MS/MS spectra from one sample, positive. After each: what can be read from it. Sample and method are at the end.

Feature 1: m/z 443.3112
strong (>30%): 70.0654 [C4H8N+] 115.0866 [C5H11N2O+] 116.0705 [C5H10NO2+] 293.2106 [C18H29O3+ (C5H14N2O3 lost)] 443.3125 [C23H43N2O6+ precursor]
medium (5-30%): 72.0809 [C4H10N+] 83.0857 [C6H11+] 84.0809 [C5H10N+] 86.0965 [C5H12N+] 116.1069 [C6H14NO+] 125.0958 [C8H13O+] 130.1224 [C7H16NO+] 133.0969 [C5H13N2O2+] 168.1383 [C10H18NO+] 182.1544 [C11H20NO+] 311.2213 [C18H31O4+ (C5H12N2O2 lost)] 425.2985 426.2834
-> Ion C23H43N2O6+, likely [M+H]+ of C23H42N2O6; structure open. Class: Carboxylic acids and derivatives. Confidence 0.95. It comes off at 3.5 min.

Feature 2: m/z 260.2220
strong (>30%): 200.2006 [C12H26NO+ (C2H4O2 lost)] 260.2220 [C14H30NO3+ precursor]
medium (5-30%): 71.0857 [C5H11+ (C9H19NO3 lost)] 95.0854 [C7H11+ (C7H19NO3 lost)] 112.1120 [C7H14N+ (C7H16O3 lost)] 130.1225 [C7H16NO+ (C7H14O2 lost)] 158.1175 [C8H16NO2+ (C6H14O lost)] 172.1330 [C9H18NO2+ (C5H12O lost)] 182.1901 [C12H24N+ (C2H6O3 lost)] 242.2113 [C14H28NO2+ (H2O lost)]
weak (<5%): 70.0653 84.0808 [C5H10N+ (C9H20O3 lost)] 86.0964 88.0393 [C3H6NO2+ (C11H24O lost)] 88.1121 [C5H14N+ (C9H16O3 lost)] 109.1014 126.1274 154.1228
-> Ion C14H30NO3+, likely [M+H]+ of C14H29NO3; structure open. Confidence 0.97. It comes off at 3.5 min.

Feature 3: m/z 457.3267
strong (>30%): 70.0654 [C4H8N+] 84.0809 [C5H10N+] 86.0965 [C5H12N+] 130.0862 [C6H12NO2+] 147.1125 [C6H15N2O2+] 293.2109 [C18H29O3+ (C6H16N2O3 lost)] 457.3274 [C24H45N2O6+ precursor]
medium (5-30%): 83.0857 [C6H11+] 97.1012 [C7H13+] 125.0959 [C8H13O+] 128.0703 [C6H10NO2+] 129.1019 [C6H13N2O+] 139.1117 [C9H15O+] 151.1119 [C10H15O+] 245.1864 [C12H25N2O3+] 275.2003 311.2216 [C18H31O4+ (C6H14N2O2 lost)] 439.3158 [C24H43N2O5+ (H2O lost)]
-> Tentative composition C24H45N2O6+. Another ion of the same compound would help confirm this. Confidence 0.52. It comes off at 3.5 min.

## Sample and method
Source given for the study: environmental samples
Instrument: Q Exactive
Study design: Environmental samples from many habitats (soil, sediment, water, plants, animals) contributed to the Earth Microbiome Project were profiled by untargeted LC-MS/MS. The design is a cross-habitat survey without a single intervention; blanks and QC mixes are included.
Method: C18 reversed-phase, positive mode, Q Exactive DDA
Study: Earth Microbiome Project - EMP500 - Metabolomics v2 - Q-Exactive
